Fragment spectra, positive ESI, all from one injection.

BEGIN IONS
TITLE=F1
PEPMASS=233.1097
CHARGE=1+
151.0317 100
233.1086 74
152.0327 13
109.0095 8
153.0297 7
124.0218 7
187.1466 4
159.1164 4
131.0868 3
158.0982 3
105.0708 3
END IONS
Likely formula C13H16N2S ([M+H]+, ion C13H17N2S+). Retention time: 3.1 min.
Peak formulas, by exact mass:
109.0095 C6H5S+ loss of C7H12N2
124.0218 C6H6NS+ loss of C7H11N
151.0317 C7H7N2S+ loss of C6H10
233.1086 precursor
Structure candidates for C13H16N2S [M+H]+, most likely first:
0.31 N-Cyclohexyl-1,3-benzothiazol-2-amine, c1ccc2sc(NC3CCCCC3)nc2c1
0.69 none of these

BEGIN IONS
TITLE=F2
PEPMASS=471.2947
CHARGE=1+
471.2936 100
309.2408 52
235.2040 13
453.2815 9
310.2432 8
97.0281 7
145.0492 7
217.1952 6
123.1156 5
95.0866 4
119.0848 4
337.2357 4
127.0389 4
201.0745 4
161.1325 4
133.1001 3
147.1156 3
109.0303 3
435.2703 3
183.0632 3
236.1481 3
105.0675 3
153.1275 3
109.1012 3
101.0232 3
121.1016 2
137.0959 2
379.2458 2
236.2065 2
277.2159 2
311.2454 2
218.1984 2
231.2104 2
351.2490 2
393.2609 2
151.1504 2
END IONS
Tentative composition C25H43O8+. Retention time: 4.1 min.
Peak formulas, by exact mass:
97.0281 C5H5O2+
101.0232 C4H5O3+
109.1012 C8H13+
119.0848 C9H11+
121.1016 C9H13+
123.1156 C9H15+
127.0389 C6H7O3+
133.1001 C10H13+
137.0959 C9H13O+
145.0492 C6H9O4+
147.1156 C11H15+
153.1275 C10H17O+
161.1325 C12H17+
201.0745 C9H13O5+
217.1952 C16H25+
235.2040 C16H27O+
277.2159 C18H29O2+ loss of C7H14O6
309.2408 C19H33O3+ loss of C6H10O5
337.2357 C20H33O4+ loss of C5H10O4
379.2458 C22H35O5+ loss of C3H8O3
435.2703 C25H39O6+ loss of 2 H2O
453.2815 C25H41O7+ loss of H2O
471.2936 precursor

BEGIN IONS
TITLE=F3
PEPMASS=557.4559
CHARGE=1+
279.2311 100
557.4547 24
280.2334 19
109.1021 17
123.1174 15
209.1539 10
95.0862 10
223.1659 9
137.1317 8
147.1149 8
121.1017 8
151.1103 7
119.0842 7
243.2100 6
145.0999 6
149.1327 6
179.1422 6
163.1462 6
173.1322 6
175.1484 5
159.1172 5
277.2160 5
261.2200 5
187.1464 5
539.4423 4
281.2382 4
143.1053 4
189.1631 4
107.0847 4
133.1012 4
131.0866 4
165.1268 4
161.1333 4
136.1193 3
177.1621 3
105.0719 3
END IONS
Ion formula C36H61O4+; adduct and structure open. Class: Fatty Acyls. Retention time: 7.2 min.
Peak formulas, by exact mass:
95.0862 C7H11+
119.0842 C9H11+
121.1017 C9H13+
123.1174 C9H15+
137.1317 C10H17+
143.1053 C8H15O2+
145.0999 C11H13+
149.1327 C11H17+
151.1103 C10H15O+
159.1172 C12H15+
173.1322 C13H17+
175.1484 C13H19+
179.1422 C12H19O+
209.1539 C13H21O2+
243.2100 C18H27+
261.2200 C18H29O+
277.2160 C18H29O2+
279.2311 C18H31O2+
539.4423 C36H59O3+ loss of H2O
557.4547 precursor

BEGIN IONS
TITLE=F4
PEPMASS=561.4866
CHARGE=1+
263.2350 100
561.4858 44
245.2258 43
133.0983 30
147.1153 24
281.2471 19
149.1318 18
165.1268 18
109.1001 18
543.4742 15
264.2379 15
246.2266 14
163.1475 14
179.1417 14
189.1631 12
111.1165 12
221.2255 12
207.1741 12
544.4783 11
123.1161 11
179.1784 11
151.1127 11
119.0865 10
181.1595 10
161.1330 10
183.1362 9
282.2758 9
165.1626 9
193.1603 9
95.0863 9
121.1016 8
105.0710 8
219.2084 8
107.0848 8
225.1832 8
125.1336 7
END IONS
Ion formula C36H65O4+; adduct and structure open. Class: Fatty Acyls. Retention time: 7.8 min.
Peak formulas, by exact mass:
107.0848 C8H11+
109.1001 C8H13+
111.1165 C8H15+
121.1016 C9H13+
123.1161 C9H15+
149.1318 C11H17+
163.1475 C12H19+
165.1268 C11H17O+
165.1626 C12H21+
179.1417 C12H19O+
179.1784 C13H23+
189.1631 C14H21+
207.1741 C14H23O+
221.2255 C16H29+
225.1832 C14H25O2+
245.2258 C18H29+
263.2350 C18H31O+
281.2471 C18H33O2+
543.4742 C36H63O3+ loss of H2O
561.4858 precursor

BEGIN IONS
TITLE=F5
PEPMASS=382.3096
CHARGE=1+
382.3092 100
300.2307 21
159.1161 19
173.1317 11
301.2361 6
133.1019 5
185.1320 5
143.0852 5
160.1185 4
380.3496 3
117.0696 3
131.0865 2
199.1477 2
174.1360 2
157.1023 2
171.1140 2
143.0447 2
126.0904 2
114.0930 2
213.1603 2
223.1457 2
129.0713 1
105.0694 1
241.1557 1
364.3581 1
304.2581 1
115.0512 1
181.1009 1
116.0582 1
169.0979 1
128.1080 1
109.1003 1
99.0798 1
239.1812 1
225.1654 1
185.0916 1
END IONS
Likely formula C26H39NO ([M+H]+, ion C26H40NO+). Retention time: 7.9 min.
Peak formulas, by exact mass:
99.0798 C6H11O+
105.0694 C8H9+
109.1003 C8H13+
117.0696 C9H9+
126.0904 C7H12NO+
143.0852 C11H11+
159.1161 C12H15+
173.1317 C13H17+
181.1009 C14H13+
185.1320 C14H17+ loss of C12H23NO
199.1477 C15H19+ loss of C11H21NO
300.2307 C20H30NO+ loss of C6H10
382.3092 precursor
Structure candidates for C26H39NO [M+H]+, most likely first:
0.48 CC(C)c1ccc2c(c1)CCC1C(C)(C(=O)NC3CCCCC3)CCCC21C
0.12 C=C1CC23CCC4C(C)(C(=O)NC5CCCCC5)CCCC4(C)C2=CCC1C3
0.40 none of these

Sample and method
Organism or sample type: Alcyonacea (coral)
MS platform: maXis 4G
Preparation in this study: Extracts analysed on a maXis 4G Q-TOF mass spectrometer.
Study design: Extracts of coral samples and some cyanobacterial collections were profiled by LC-MS/MS for a GNPS molecular networking survey.
Method: maXis 4G, LC-MS/MS
Material: coral extract
Study: SIO coral
